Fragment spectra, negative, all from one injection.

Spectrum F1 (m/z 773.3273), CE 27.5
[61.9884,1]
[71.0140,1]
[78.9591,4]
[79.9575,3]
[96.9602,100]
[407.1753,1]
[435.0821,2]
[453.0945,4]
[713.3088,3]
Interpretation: Unknown.

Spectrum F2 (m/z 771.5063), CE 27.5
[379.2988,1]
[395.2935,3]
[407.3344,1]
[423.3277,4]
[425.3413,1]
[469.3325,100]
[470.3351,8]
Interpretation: Unassigned.

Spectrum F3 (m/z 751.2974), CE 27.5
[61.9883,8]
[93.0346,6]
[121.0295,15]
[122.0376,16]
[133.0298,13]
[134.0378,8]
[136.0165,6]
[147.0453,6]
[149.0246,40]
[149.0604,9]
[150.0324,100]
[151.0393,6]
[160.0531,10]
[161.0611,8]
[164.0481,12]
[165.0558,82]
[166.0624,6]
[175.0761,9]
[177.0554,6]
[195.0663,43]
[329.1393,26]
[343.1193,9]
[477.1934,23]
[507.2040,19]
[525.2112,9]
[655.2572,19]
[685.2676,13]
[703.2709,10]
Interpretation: C40H47O14-; most likely C40H48O14 as [M-H]-. No structure assigned.
Structure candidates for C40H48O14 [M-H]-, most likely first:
  COc1cc(C(O)C(CO)Oc2ccc(CC3COC(c4ccc(OC(CO)C(O)c5ccc(O)c(OC)c5)c(OC)c4)C3CO)cc2OC)ccc1O (in silico) (0.15)
  not listed (0.85)

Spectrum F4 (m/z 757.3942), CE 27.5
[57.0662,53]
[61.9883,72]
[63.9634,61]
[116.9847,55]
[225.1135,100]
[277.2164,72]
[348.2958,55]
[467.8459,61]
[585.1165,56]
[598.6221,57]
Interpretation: Unassigned.

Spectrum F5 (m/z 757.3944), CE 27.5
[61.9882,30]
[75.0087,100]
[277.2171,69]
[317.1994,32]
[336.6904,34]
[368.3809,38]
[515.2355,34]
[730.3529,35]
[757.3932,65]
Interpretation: Not annotated.

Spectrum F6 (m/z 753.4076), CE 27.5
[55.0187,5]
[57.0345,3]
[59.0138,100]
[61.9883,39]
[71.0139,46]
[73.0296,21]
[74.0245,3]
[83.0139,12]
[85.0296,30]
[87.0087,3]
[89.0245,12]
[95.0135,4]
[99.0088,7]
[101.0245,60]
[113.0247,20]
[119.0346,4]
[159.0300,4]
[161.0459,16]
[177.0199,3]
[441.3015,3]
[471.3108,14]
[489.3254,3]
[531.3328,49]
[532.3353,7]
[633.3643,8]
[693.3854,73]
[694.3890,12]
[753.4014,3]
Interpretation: Peaks explained: 693.3854 C37H57O12-, 531.3328 C31H47O7-, 101.0245 C4H5O3-, 59.0138 C2H3O2-. Best ion formula, uncertain: C39H61O14-.

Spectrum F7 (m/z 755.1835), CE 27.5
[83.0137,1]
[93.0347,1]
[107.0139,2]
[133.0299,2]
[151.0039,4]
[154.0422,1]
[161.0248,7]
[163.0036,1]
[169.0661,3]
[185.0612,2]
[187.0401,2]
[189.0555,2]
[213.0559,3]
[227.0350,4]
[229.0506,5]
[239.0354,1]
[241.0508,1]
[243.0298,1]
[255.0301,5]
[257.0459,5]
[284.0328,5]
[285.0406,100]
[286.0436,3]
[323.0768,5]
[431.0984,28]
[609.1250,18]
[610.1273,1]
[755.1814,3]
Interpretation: C36H35O18-; most likely C36H36O18 as [M-H]-. No structure assigned. Class: Flavonoids.

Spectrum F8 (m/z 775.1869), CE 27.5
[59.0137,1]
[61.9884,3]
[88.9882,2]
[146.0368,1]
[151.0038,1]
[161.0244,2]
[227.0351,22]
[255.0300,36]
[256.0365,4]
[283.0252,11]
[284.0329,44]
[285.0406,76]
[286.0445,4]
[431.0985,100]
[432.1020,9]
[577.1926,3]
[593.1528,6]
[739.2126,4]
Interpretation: Kaempferol-3-O-robinoside-7-O-rhamnoside, CC1OC(OCC2OC(Oc3c(-c4ccc(O)cc4)oc4cc(OC5OC(C)C(O)C(O)C5O)cc(O)c4c3=O)C(O)C(O)C2O)C(O)C(O)C1O or a close isomer (C33H40O19, [M+Cl]-). Class: Flavonoids.
Structure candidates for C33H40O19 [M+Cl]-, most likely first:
  CC1OC(Oc2cc(O)c3c(=O)c(OC4OC(C)C(OC5OC(CO)C(O)C(O)C5O)C(O)C4O)c(-c4ccc(O)cc4)oc3c2)C(O)C(O)C1O (0.10)
  Kaempferol-3-O-robinoside-7-O-rhamnoside, CC1OC(OCC2OC(Oc3c(-c4ccc(O)cc4)oc4cc(OC5OC(C)C(O)C(O)C5O)cc(O)c4c3=O)C(O)C(O)C2O)C(O)C(O)C1O (0.08)
  not listed (0.82)

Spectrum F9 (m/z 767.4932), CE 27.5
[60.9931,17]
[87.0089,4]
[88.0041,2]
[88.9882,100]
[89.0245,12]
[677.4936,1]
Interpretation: Not annotated.

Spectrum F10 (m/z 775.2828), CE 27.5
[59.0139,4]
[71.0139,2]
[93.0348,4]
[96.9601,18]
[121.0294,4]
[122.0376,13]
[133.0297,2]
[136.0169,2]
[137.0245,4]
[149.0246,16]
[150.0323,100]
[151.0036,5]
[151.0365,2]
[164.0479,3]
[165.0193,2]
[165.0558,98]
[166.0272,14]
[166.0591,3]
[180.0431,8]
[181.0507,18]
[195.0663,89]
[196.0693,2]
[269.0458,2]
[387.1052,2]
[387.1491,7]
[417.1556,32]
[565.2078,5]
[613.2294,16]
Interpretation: Main product ions: 417.1556 C22H25O8-, 195.0663 C10H11O4-, 165.0558 C9H9O3-. C38H47O17-; most likely C38H48O17 as [M-H]-. No structure assigned. Class: Lignan glycosides.

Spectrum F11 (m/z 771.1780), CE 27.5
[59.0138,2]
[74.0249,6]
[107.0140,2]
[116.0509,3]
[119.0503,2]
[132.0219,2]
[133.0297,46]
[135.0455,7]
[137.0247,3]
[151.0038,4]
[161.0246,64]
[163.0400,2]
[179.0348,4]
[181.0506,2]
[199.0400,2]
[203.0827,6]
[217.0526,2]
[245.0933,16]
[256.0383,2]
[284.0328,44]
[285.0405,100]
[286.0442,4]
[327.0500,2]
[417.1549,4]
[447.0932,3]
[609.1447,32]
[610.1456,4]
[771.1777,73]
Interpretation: Composition C36H35O19-; not identified further.

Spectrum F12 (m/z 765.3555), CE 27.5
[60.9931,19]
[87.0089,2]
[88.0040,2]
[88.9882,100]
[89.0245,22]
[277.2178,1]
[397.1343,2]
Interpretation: No confident match or formula.

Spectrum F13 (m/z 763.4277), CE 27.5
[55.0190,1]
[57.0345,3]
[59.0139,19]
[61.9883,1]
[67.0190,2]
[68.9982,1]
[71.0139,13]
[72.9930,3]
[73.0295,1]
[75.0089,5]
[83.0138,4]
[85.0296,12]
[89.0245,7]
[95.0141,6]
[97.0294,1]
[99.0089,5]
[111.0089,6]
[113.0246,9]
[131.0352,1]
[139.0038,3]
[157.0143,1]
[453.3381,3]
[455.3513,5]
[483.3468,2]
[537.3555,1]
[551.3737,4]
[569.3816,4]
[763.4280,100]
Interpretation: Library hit: Momordin Ic; C41H64O13; [M-H]-; CC1(C)CCC2(C(=O)O)CCC3(C)C(=CCC4C5(C)CCC(OC6OC(C(=O)O)C(O)C(OC7OCC(O)C(O)C7O)C6O)C(C)(C)C5CCC43C)C2C1. Stereochemistry is not determined.

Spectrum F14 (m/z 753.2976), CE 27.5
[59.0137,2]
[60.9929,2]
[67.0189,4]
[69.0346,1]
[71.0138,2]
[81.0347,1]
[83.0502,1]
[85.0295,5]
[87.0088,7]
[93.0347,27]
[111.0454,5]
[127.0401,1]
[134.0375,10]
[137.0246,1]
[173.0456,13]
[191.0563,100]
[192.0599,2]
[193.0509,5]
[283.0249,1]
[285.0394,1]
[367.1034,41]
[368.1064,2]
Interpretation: Best ion formula, uncertain: C36H49O17-.

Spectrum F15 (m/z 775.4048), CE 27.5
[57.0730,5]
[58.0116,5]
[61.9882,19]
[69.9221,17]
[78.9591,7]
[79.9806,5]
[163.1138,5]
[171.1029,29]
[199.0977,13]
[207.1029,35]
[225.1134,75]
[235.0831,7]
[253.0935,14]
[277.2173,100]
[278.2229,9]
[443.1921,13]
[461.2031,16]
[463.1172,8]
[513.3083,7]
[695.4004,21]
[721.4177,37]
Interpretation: Unassigned.

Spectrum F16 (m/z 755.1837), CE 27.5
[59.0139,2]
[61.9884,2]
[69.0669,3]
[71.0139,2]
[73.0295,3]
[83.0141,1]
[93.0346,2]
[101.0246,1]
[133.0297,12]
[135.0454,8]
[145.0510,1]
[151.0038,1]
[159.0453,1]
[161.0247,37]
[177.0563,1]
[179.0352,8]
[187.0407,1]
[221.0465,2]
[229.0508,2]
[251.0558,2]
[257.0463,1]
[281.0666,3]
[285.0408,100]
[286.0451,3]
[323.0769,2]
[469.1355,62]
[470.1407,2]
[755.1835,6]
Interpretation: Fragment formulas: 469.1355 C21H25O12-, 285.0408 C15H9O6-, 161.0247 C9H5O3-, 133.0297 C8H5O2-. Composition C36H35O18-; not identified further. Class: Flavonoids.

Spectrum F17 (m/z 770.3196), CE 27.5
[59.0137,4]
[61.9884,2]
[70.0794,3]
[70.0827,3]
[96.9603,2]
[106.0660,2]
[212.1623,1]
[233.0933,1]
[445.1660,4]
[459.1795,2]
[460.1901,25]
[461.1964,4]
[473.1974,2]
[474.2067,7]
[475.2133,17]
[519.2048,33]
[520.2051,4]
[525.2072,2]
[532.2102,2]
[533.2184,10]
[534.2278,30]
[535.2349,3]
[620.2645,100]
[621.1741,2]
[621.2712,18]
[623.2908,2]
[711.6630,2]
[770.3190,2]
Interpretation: Not annotated.

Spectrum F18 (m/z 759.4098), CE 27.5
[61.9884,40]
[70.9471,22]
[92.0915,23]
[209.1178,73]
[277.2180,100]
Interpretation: Unassigned.

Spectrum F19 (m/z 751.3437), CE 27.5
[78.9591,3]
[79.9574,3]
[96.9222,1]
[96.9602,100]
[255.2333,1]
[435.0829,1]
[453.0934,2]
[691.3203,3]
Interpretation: No confident match or formula.

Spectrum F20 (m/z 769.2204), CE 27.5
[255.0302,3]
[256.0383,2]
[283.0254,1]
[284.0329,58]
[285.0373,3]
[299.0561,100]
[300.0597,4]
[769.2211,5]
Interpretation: C34H41O20-; most likely C34H42O20 as [M-H]-. No structure assigned.
Structure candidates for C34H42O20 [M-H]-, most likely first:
  COc1ccc(-c2cc(=O)c3c(O)cc(OC4OC(COC5OC(C)C(O)C(O)C5O)C(OC5OC(CO)C(O)C(O)C5O)C(O)C4O)cc3o2)cc1O (0.07)
  COc1cc(-c2cc(=O)c3c(O)cc(O)cc3o2)ccc1OC1OC(COC2OC(CO)C(O)C(O)C2OC2OC(C)C(O)C(O)C2O)C(O)C(O)C1O (0.05)
  COc1ccc(-c2cc(=O)c3c(O)cc(OC4OC(CO)C(OC5OC(CO)C(O)C(O)C5O)C(O)C4OC4OC(C)C(O)C(O)C4O)cc3o2)cc1O (in silico) (0.03)
  not listed (0.85)

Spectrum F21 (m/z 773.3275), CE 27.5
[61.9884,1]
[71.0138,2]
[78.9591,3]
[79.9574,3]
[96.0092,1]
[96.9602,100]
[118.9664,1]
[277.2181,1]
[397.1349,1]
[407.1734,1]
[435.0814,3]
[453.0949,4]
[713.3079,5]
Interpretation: Unknown.

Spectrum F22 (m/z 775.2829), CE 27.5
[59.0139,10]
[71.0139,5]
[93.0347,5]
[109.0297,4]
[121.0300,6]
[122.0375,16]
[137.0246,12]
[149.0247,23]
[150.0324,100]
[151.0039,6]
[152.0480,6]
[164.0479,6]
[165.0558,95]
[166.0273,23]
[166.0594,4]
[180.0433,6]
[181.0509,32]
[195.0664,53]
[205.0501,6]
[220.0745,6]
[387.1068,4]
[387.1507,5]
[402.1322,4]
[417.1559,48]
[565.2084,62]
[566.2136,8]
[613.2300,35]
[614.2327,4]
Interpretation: C38H47O17-; most likely C38H48O17 as [M-H]-. No structure assigned. Class: Lignan glycosides.

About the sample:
Study organism: Clematis chinensis
Mass spectrometer: Q Exactive
Title: Reference metabolome of Clematis chinensis, several tissues, redundant spectra removed
